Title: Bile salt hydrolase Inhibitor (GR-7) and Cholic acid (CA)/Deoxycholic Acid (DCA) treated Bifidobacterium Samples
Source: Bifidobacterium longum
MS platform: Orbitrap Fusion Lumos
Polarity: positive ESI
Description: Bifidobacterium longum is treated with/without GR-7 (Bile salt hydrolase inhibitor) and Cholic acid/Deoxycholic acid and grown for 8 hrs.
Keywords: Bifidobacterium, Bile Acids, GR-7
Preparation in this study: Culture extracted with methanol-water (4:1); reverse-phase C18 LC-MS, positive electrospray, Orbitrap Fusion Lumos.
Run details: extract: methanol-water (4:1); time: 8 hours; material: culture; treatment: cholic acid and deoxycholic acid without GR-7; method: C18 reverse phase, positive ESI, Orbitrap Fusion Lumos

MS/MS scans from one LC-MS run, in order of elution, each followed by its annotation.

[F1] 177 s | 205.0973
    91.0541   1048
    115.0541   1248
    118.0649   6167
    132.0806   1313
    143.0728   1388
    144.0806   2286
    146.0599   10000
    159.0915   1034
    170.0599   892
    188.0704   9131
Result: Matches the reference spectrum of Tryptophan. Formula C11H12N2O2, ion [M+H]+, structure NC(Cc1c[nH]c2ccccc12)C(=O)O.
Peaks: 188.0704 = C11H10NO2+ loss of NH3; 170.0599 = C11H8NO+ loss of H2O + NH3; 159.0915 = C10H11N2+ tryptophan immonium; 146.0599 = C9H8NO+ loss of C2H5NO; 144.0806 = C10H10N+ loss of CH3NO2; 143.0728 = C10H9N+•; 132.0806 = C9H10N+ loss of C2H3NO2; 118.0649 = C8H8N+ loss of C3H5NO2; 115.0541 = C9H7+ loss of C2H6N2O2; 91.0541 = C7H7+

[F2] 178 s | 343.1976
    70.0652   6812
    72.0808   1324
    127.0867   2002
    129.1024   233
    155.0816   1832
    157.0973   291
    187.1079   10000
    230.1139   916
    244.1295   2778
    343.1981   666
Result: Likely formula C15H26N4O5 ([M+H]+, ion C15H27N4O5+). Likely class: Polypeptides.
Peaks: 343.1981 = C15H27N4O5+ precursor; 244.1295 = C10H18N3O4+ loss of C5H9NO; 230.1139 = C9H16N3O4+; 187.1079 = C8H15N2O3+; 155.0816 = C7H11N2O2+; 127.0867 = C6H11N2O+; 72.0808 = C4H10N+; 70.0652 = C4H8N+
Chance of each structure for C15H26N4O5 [M+H]+: CC(NC(=O)C1CCCN1C(=O)CNC(=O)C(N)C(C)C)C(=O)O (in silico) (0.23); something else (0.77)

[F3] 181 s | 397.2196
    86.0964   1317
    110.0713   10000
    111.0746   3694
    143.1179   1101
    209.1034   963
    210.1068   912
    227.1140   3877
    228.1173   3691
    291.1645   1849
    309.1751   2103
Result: Likely formula C17H28N6O5 ([M+H]+, ion C17H29N6O5+). Likely class: Polypeptides.
Peaks: 227.1140 = C9H15N4O3+; 209.1034 = C9H13N4O2+; 143.1179 = C7H15N2O+; 110.0713 = C5H8N3+; 86.0964 = C5H12N+
Chance of each structure for C17H28N6O5 [M+H]+: CCC(C)C(NC(=O)CN)C(=O)NC(Cc1cnc[nH]1)C(=O)NC(C)C(=O)O (in silico) (0.18); something else (0.82)

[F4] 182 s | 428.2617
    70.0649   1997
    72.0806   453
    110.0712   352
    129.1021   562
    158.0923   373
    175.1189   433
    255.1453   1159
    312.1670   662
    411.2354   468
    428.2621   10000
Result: Likely formula C18H33N7O5 ([M+H]+, ion C18H34N7O5+). Likely class: Polypeptides.
Peaks: 428.2621 = C18H34N7O5+ precursor; 411.2354 = C18H31N6O5+ loss of NH3; 312.1670 = C13H22N5O4+; 255.1453 = C11H19N4O3+; 175.1189 = C6H15N4O2+; 158.0923 = C6H12N3O2+; 129.1021 = C6H13N2O+; 110.0712 = C5H8N3+; 72.0806 = C4H10N+; 70.0649 = C4H8N+

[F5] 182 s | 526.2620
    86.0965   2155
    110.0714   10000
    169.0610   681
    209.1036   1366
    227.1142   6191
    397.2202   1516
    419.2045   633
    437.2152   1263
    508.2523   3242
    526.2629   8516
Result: Likely formula C22H35N7O8 ([M+H]+, ion C22H36N7O8+). Likely class: Polypeptides.
Peaks: 526.2629 = C22H36N7O8+ precursor; 508.2523 = C22H34N7O7+ loss of H2O; 227.1142 = C9H15N4O3+; 209.1036 = C9H13N4O2+; 169.0610 = C7H9N2O3+; 110.0714 = C5H8N3+; 86.0965 = C5H12N+
Chance of each structure for C22H35N7O8 [M+H]+: CCC(C)C(NC(=O)CNC(=O)C(N)CCC(=O)O)C(=O)NC(Cc1cnc[nH]1)C(=O)NC(C)C(=O)O (in silico) (0.14); CC(C)CC(NC(=O)CNC(=O)C(N)CCC(=O)O)C(=O)NC(Cc1cnc[nH]1)C(=O)NC(C)C(=O)O (0.08); something else (0.78)
